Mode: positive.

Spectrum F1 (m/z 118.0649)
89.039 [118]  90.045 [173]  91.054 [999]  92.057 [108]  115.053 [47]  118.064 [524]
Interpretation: The ion is C8H8N+. Retention time: 2.0 min.
Fragment ions: m/z 89.039 C7H5+ loss of CH3N; m/z 91.054 C7H7+ loss of HCN

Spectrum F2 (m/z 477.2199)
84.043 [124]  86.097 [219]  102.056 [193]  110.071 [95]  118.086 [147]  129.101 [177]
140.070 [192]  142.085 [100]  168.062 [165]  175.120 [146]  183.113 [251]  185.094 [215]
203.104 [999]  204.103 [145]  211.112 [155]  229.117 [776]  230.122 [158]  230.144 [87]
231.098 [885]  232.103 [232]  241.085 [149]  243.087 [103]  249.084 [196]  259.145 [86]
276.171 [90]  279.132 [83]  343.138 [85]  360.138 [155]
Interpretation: C19H33N4O10+; most likely C19H32N4O10 as [M+H]+. No structure assigned. Retention time: 1.5 min.
Fragment ions: m/z 84.043 C4H6NO+; m/z 86.097 C5H12N+; m/z 102.056 C4H8NO2+; m/z 110.071 C5H8N3+; m/z 118.086 C5H12NO2+; m/z 140.070 C7H10NO2+; m/z 168.062 C3H10N3O5+; m/z 183.113 C9H15N2O2+; m/z 185.094 C11H11N3+•; m/z 203.104 C8H15N2O4+; m/z 211.112 C15H15O+; m/z 229.117 C10H17N2O4+; m/z 231.098 C9H15N2O5+; m/z 249.084 C7H13N4O6+; m/z 259.145 C15H19N2O2+; m/z 276.171 C15H22N3O2+; m/z 343.138 C16H23O8+; m/z 360.138 C14H22N3O8+
Possible structures for C19H32N4O10 [M+H]+ (probability): CC(C)C(NC(=O)C(CCC(=O)O)NC(=O)C(CCC(=O)O)NC(=O)C(N)C(C)O)C(=O)O (in silico), p=0.14; something else, p=0.86

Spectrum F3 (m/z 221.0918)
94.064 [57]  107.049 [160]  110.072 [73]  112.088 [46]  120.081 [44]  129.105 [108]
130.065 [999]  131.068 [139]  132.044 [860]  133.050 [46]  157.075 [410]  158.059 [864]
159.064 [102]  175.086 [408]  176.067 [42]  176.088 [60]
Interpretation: C11H13N2O3+; most likely C11H12N2O3 as [M+H]+. No structure assigned. Retention time: 1.2 min.
Fragment ions: m/z 94.064 C6H8N+; m/z 107.049 C7H7O+; m/z 120.081 C8H10N+; m/z 130.065 C9H8N+ loss of C2H5NO3; m/z 132.044 C8H6NO+ loss of C3H7NO2; m/z 175.086 C10H11N2O+ loss of CH2O2
Possible structures for C11H12N2O3 [M+H]+ (probability): Oxindolylalanine, NC(CC1C(=O)Nc2ccccc21)C(=O)O, p=0.39; 2-amino-3-(3-hydroxyindol-3-yl)propanoic acid, NC(CC1(O)C=Nc2ccccc21)C(=O)O, p=0.05; 2-(3-amino-2-oxo-3,4-dihydro-1H-quinolin-4-yl)acetic acid, NC1C(=O)Nc2ccccc2C1CC(=O)O, p=0.04; NC1CC2(O)C(O)c3ccccc3N2C1=O (in silico), p=0.03; something else, p=0.49

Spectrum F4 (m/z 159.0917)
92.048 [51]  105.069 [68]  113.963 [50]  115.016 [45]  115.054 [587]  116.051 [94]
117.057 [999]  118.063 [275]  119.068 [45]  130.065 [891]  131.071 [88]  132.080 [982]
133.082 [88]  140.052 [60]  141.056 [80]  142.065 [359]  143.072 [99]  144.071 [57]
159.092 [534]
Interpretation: C10H11N2+; most likely C10H10N2 as [M+H]+. No structure assigned. Retention time: 2.0 min.
Fragment ions: m/z 105.069 C8H9+ loss of C2H2N2; m/z 115.054 C9H7+ loss of CH4N2; m/z 117.057 C8H7N+•; m/z 130.065 C9H8N+ loss of CH3N; m/z 132.080 C9H10N+ loss of HCN; m/z 142.065 C10H8N+ loss of NH3; m/z 159.092 C10H11N2+ precursor
Possible structures for C10H10N2 [M+H]+ (probability): 1,2,3,4-tetrahydropyrrolo[2,3-b]indole, c1ccc2c3c([nH]c2c1)NCC3, p=0.39; 3-(aziridin-2-yl)-1H-indole, c1ccc2c(C3CN3)c[nH]c2c1, p=0.10; 2-(1H-indol-3-yl)ethanimine, N=CCc1c[nH]c2ccccc12, p=0.06; something else, p=0.45

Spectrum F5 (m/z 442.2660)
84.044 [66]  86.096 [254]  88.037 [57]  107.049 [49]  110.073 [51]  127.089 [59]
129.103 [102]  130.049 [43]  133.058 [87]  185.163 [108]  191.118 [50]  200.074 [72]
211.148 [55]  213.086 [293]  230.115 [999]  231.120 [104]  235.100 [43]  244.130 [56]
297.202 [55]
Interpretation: C20H36N5O6+; most likely C20H35N5O6 as [M+H]+. No structure assigned. Retention time: 2.0 min.
Fragment ions: m/z 84.044 C4H6NO+; m/z 86.096 C5H12N+; m/z 107.049 C7H7O+; m/z 129.103 C6H13N2O+; m/z 130.049 C5H8NO3+; m/z 191.118 C11H15N2O+; m/z 211.148 C16H19+; m/z 213.086 C9H13N2O4+; m/z 297.202 C12H29N2O6+
Possible structures for C20H35N5O6 [M+H]+ (probability): CC(C)CC(N)C(=O)NC(C(=O)N1CCCC1C(=O)NC(CC(N)=O)C(=O)O)C(C)C (in silico), p=0.09; CCC(C)C(N)C(=O)NC(C(=O)N1CCCC1C(=O)NC(CC(N)=O)C(=O)O)C(C)C (in silico), p=0.06; something else, p=0.85

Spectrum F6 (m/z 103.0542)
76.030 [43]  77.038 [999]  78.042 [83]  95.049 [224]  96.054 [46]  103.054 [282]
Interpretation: The ion is C8H7+. Retention time: 1.1 min.
Fragment ions: m/z 77.038 C6H5+ loss of C2H2; m/z 103.054 C8H7+ precursor

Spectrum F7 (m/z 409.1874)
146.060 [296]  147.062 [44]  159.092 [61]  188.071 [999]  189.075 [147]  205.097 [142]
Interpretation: The ion is C22H25N4O4+. Retention time: 2.0 min.
Fragment ions: m/z 146.060 C9H8NO+; m/z 159.092 C10H11N2+; m/z 188.071 C11H10NO2+; m/z 205.097 C11H13N2O2+
Possible structures for C11H12N2O2 [2M+H]+ (probability): Tryptophan, NC(Cc1c[nH]c2ccccc12)C(=O)O, p=0.30; something else, p=0.70

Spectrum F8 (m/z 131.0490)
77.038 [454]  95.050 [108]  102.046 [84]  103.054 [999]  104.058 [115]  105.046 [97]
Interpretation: The ion is C9H7O+. Retention time: 1.1 min.
Fragment ions: m/z 77.038 C6H5+ loss of C3H2O; m/z 103.054 C8H7+ loss of CO

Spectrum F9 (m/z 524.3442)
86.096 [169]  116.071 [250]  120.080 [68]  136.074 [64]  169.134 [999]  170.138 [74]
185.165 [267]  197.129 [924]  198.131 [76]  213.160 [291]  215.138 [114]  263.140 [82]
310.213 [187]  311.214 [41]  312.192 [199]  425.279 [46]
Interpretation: C26H46N5O6+; most likely C26H45N5O6 as [M+H]+. No structure assigned. Class: Polypeptides. Retention time: 2.6 min.
Fragment ions: m/z 86.096 C5H12N+; m/z 116.071 C5H10NO2+; m/z 120.080 C8H10N+; m/z 169.134 C9H17N2O+; m/z 185.165 C10H21N2O+; m/z 197.129 C10H17N2O2+; m/z 213.160 C11H21N2O2+; m/z 215.138 C10H19N2O3+; m/z 263.140 C14H19N2O3+; m/z 310.213 C16H28N3O3+; m/z 312.192 C15H26N3O4+
Possible structures for C26H45N5O6 [M+H]+ (probability): CC(C)CC(NC(=O)C(N)C(C)C)C(=O)N1CCCC1C(=O)NC(C(=O)N1CCCC1C(=O)O)C(C)C, p=0.45; CCC(C)C(NC(=O)C(N)C(C)C)C(=O)N1CCCC1C(=O)NC(C(=O)N1CCCC1C(=O)O)C(C)C (in silico), p=0.05; something else, p=0.50

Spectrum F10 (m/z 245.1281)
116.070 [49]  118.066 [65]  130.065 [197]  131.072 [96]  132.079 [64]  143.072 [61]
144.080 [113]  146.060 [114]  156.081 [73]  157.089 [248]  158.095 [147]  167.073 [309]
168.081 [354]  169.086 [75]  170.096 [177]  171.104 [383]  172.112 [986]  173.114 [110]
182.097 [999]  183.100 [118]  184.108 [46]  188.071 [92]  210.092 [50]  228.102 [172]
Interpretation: C14H17N2O2+; most likely C14H16N2O2 as [M+H]+. No structure assigned. Retention time: 2.5 min.
Fragment ions: m/z 116.070 C5H10NO2+; m/z 118.066 C8H8N+; m/z 130.065 C9H8N+; m/z 144.080 C10H10N+; m/z 146.060 C9H8NO+ loss of C5H9NO; m/z 156.081 C11H10N+ loss of C3H7NO2; m/z 157.089 C11H11N+•; m/z 167.073 C12H9N+•; m/z 168.081 C12H10N+ loss of C2H7NO2; m/z 170.096 C12H12N+ loss of C2H5NO2; m/z 171.104 C12H13N+•; m/z 172.112 C12H14N+ loss of C2H3NO2; m/z 182.097 C13H12N+ loss of CH5NO2; m/z 188.071 C11H10NO2+ loss of C3H7N; m/z 210.092 C14H12NO+ loss of H2O + NH3; m/z 228.102 C14H14NO2+ loss of NH3
Possible structures for C14H16N2O2 [M+H]+ (probability): CC1(C)NC(C(=O)O)Cc2c1[nH]c1ccccc21, p=0.36; CCC1NC(C(=O)O)Cc2c1[nH]c1ccccc21, p=0.18; something else, p=0.46

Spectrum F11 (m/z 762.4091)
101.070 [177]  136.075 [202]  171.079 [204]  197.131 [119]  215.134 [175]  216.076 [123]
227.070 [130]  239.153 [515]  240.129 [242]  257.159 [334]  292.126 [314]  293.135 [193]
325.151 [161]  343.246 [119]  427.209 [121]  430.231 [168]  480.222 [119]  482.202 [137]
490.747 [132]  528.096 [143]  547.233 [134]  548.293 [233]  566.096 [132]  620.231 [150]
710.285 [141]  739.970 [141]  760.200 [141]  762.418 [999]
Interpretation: Unknown. Retention time: 1.7 min.

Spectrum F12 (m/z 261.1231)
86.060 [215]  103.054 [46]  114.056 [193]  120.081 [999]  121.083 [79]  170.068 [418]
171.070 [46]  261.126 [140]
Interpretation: Tentative: cyclo(Phe-4-Hyp) (C14H16N2O3, [M+H]+), O=C1NC(Cc2ccccc2)C(=O)N2CC(O)CC12, or a close isomer. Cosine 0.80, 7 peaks. Retention time: 2.5 min.
Fragment ions: m/z 103.054 C8H7+; m/z 114.056 C5H8NO2+; m/z 120.081 C8H10N+; m/z 170.068 C7H10N2O3+•; m/z 261.126 C14H17N2O3+ precursor

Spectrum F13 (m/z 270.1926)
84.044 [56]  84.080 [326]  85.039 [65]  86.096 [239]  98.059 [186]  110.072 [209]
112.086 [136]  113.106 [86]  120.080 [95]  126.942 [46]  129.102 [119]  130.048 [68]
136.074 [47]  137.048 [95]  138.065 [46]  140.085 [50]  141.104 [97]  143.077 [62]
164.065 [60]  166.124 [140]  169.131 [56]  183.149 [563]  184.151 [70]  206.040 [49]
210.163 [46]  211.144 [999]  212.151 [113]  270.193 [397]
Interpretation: C12H24N5O2+; most likely C12H23N5O2 as [M+H]+. No structure assigned. Class: Carboxylic acids and derivatives. Retention time: 1.7 min.
Fragment ions: m/z 84.044 C4H6NO+; m/z 84.080 C5H10N+; m/z 86.096 C5H12N+; m/z 98.059 C5H8NO+; m/z 110.072 C5H8N3+; m/z 112.086 C5H10N3+; m/z 113.106 C6H13N2+; m/z 120.080 C8H10N+; m/z 129.102 C6H13N2O+; m/z 183.149 C10H19N2O+ loss of C2H5N3O; m/z 211.144 C11H19N2O2+ loss of CH5N3; m/z 212.151 C9H18N5O+ loss of C3H6O; m/z 270.193 C12H24N5O2+ precursor
Possible structures for C12H23N5O2 [M+H]+ (probability): cyclo(L-Leu-Arg), CC(C)CC1NC(=O)C(CCCNC(=N)N)NC1=O, p=0.49; CCC(C)C1NC(=O)C(CCCNC(=N)N)NC1=O (in silico), p=0.08; something else, p=0.43

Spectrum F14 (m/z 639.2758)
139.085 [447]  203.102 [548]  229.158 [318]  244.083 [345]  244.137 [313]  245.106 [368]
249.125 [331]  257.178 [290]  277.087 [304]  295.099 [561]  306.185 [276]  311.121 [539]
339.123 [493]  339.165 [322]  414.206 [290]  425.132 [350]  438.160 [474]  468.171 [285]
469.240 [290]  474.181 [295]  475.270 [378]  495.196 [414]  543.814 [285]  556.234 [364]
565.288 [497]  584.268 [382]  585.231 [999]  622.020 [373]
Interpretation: No confident match or formula. Retention time: 1.6 min.

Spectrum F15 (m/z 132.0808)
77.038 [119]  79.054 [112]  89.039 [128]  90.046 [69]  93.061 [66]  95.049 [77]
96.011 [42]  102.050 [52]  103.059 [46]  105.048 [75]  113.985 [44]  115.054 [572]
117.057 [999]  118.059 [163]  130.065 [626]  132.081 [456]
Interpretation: The ion is C9H10N+. May be an in-source fragment. Retention time: 2.0 min.
Fragment ions: m/z 77.038 C6H5+ loss of C3H5N; m/z 79.054 C6H7+ loss of C3H3N; m/z 89.039 C7H5+ loss of C2H5N; m/z 115.054 C9H7+ loss of NH3; m/z 117.057 C8H7N+•; m/z 132.081 C9H10N+ precursor

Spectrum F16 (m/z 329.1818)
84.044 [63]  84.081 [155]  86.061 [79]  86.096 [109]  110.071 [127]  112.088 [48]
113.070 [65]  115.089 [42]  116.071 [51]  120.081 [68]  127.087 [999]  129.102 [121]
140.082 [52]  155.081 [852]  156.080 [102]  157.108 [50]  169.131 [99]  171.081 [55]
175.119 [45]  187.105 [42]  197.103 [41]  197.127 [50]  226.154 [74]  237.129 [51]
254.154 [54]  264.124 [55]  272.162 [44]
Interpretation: C14H25N4O5+; most likely C14H24N4O5 as [M+H]+. No structure assigned. Class: Polypeptides. Retention time: 1.1 min.
Fragment ions: m/z 84.044 C4H6NO+; m/z 84.081 C5H10N+; m/z 86.061 C4H8NO+; m/z 86.096 C5H12N+; m/z 110.071 C5H8N3+; m/z 116.071 C5H10NO2+; m/z 120.081 C8H10N+; m/z 127.087 C6H11N2O+; m/z 129.102 C6H13N2O+; m/z 140.082 C6H10N3O+; m/z 155.081 C7H11N2O2+; m/z 156.080 C11H10N+; m/z 157.108 C6H13N4O+; m/z 171.081 C12H11O+; m/z 175.119 C6H15N4O2+; m/z 197.103 C8H13N4O2+; m/z 226.154 C11H20N3O2+
Possible structures for C14H24N4O5 [M+H]+ (probability): CC(C)C(NC(=O)C1CCCN1C(=O)CN)C(=O)NCC(=O)O (in silico), p=0.13; something else, p=0.87

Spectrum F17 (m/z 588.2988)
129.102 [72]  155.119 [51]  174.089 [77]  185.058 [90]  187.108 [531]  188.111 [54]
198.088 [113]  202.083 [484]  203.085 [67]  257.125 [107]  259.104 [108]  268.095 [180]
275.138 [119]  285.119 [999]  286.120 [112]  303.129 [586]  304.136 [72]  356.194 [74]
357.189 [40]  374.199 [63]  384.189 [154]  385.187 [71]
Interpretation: C24H42N7O10+; most likely C24H41N7O10 as [M+H]+. No structure assigned. Retention time: 2.1 min.
Fragment ions: m/z 129.102 C6H13N2O+; m/z 155.119 C8H15N2O+; m/z 187.108 C8H15N2O3+; m/z 198.088 C8H12N3O3+; m/z 257.125 C10H17N4O4+; m/z 259.104 C9H15N4O5+; m/z 268.095 C12H10N7O+; m/z 374.199 C10H28N7O8+; m/z 384.189 C16H26N5O6+; m/z 385.187 C19H29O8+

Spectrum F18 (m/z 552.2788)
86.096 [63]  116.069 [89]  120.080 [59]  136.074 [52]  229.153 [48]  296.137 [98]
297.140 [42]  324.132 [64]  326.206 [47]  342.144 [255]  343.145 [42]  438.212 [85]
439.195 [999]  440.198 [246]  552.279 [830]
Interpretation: C27H39N5NaO6+; most likely C27H39N5O6 as [M+Na]+. No structure assigned. Retention time: 2.8 min.
Fragment ions: m/z 86.096 C5H12N+; m/z 120.080 C8H10N+; m/z 136.074 C6H11NNaO+; m/z 229.153 C9H22N2NaO3+; m/z 552.279 C27H39N5NaO6+ precursor
Possible structures for C27H39N5O6 [M+Na]+ (probability): CCC(C)C(NC(=O)C1CCCN1C(=O)C(Cc1ccccc1)NC(=O)C1CCCN1C(=O)CN)C(=O)O, p=0.48; CC(C)CC(NC(=O)C1CCCN1C(=O)C(Cc1ccccc1)NC(=O)C1CCCN1C(=O)CN)C(=O)O, p=0.11; something else, p=0.41

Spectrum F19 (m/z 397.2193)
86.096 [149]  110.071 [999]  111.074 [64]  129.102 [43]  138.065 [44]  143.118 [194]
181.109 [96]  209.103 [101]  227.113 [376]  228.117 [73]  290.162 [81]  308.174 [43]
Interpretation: C17H29N6O5+; most likely C17H28N6O5 as [M+H]+. No structure assigned. Retention time: 1.0 min.
Fragment ions: m/z 86.096 C5H12N+; m/z 110.071 C5H8N3+; m/z 129.102 C6H13N2O+; m/z 143.118 C7H15N2O+; m/z 181.109 C8H13N4O+; m/z 209.103 C9H13N4O2+; m/z 227.113 C9H15N4O3+
Possible structures for C17H28N6O5 [M+H]+ (probability): CC(C)CC(NC(=O)CN)C(=O)NC(Cc1cnc[nH]1)C(=O)NC(C)C(=O)O (in silico), p=0.12; CCC(C)C(NC(=O)CN)C(=O)NC(Cc1cnc[nH]1)C(=O)NC(C)C(=O)O (in silico), p=0.10; something else, p=0.78

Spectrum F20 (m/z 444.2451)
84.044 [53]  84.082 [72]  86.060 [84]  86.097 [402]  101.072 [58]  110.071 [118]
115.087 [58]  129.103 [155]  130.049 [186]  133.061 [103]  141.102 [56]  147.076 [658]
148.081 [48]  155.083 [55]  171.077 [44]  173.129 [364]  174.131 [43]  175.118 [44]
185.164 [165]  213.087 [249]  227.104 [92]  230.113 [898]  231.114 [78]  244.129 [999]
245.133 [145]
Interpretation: C19H34N5O7+; most likely C19H33N5O7 as [M+H]+. No structure assigned. Retention time: 2.2 min.
Fragment ions: m/z 84.044 C4H6NO+; m/z 84.082 C5H10N+; m/z 86.060 C4H8NO+; m/z 86.097 C5H12N+; m/z 110.071 C5H8N3+; m/z 115.087 C5H11N2O+; m/z 129.103 C6H13N2O+; m/z 130.049 C5H8NO3+; m/z 133.061 C4H9N2O3+; m/z 141.102 C7H13N2O+; m/z 147.076 C5H11N2O3+; m/z 171.077 C7H11N2O3+; m/z 173.129 C8H17N2O2+; m/z 175.118 C6H15N4O2+; m/z 185.164 C10H21N2O+; m/z 213.087 C9H13N2O4+; m/z 230.113 C9H16N3O4+; m/z 244.129 C10H18N3O4+

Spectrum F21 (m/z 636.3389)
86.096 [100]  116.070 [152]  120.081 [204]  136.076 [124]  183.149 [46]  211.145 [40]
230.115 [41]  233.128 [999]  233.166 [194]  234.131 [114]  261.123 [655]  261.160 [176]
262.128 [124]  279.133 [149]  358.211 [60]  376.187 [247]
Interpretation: C34H46N5O7+; most likely C34H45N5O7 as [M+H]+. No structure assigned. Retention time: 2.8 min.
Fragment ions: m/z 86.096 C5H12N+; m/z 116.070 C5H10NO2+; m/z 120.081 C8H10N+; m/z 136.076 C8H10NO+; m/z 183.149 C10H19N2O+; m/z 211.145 C11H19N2O2+; m/z 233.128 C13H17N2O2+; m/z 233.166 C14H21N2O+; m/z 261.123 C14H17N2O3+; m/z 261.160 C15H21N2O2+; m/z 279.133 C14H19N2O4+; m/z 376.187 C19H26N3O5+
Possible structures for C34H45N5O7 [M+H]+ (probability): CCC(C)C(NC(=O)C(N)Cc1ccccc1)C(=O)N1CCCC1C(=O)NC(Cc1ccc(O)cc1)C(=O)N1CCCC1C(=O)O (in silico), p=0.07; CC(C)CC(NC(=O)C(N)Cc1ccccc1)C(=O)N1CCCC1C(=O)NC(Cc1ccc(O)cc1)C(=O)N1CCCC1C(=O)O (in silico), p=0.05; something else, p=0.88

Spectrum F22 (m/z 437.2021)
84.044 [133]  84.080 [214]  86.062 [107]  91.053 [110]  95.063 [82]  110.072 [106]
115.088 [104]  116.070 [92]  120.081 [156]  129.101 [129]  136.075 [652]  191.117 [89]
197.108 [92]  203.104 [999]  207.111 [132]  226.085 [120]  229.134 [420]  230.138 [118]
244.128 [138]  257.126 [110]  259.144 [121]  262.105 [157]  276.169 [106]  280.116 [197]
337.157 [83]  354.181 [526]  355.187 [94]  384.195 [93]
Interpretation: C20H29N4O7+; most likely C20H28N4O7 as [M+H]+. No structure assigned. Retention time: 1.5 min.
Fragment ions: m/z 84.044 C4H6NO+; m/z 84.080 C5H10N+; m/z 91.053 C7H7+; m/z 110.072 C5H8N3+; m/z 116.070 C5H10NO2+; m/z 120.081 C8H10N+; m/z 136.075 C8H10NO+; m/z 197.108 C13H13N2+; m/z 203.104 C11H13N3O+•; m/z 229.134 C14H17N2O+; m/z 244.128 C10H18N3O4+; m/z 259.144 C15H19N2O2+; m/z 276.169 C15H22N3O2+; m/z 280.116 C12H16N4O4+•

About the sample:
Source given for the study: multiple bacteria species
Acquired on: maXis
This injection: extract: methanol; method: polar C18 reverse phase, positive ESI, maXis Q-ToF; time: 72 h anaerobic incubation; medium: reinforced clostridial medium with bile salts; material: bacterial culture; strain: Acidaminococcus sp. D21
Data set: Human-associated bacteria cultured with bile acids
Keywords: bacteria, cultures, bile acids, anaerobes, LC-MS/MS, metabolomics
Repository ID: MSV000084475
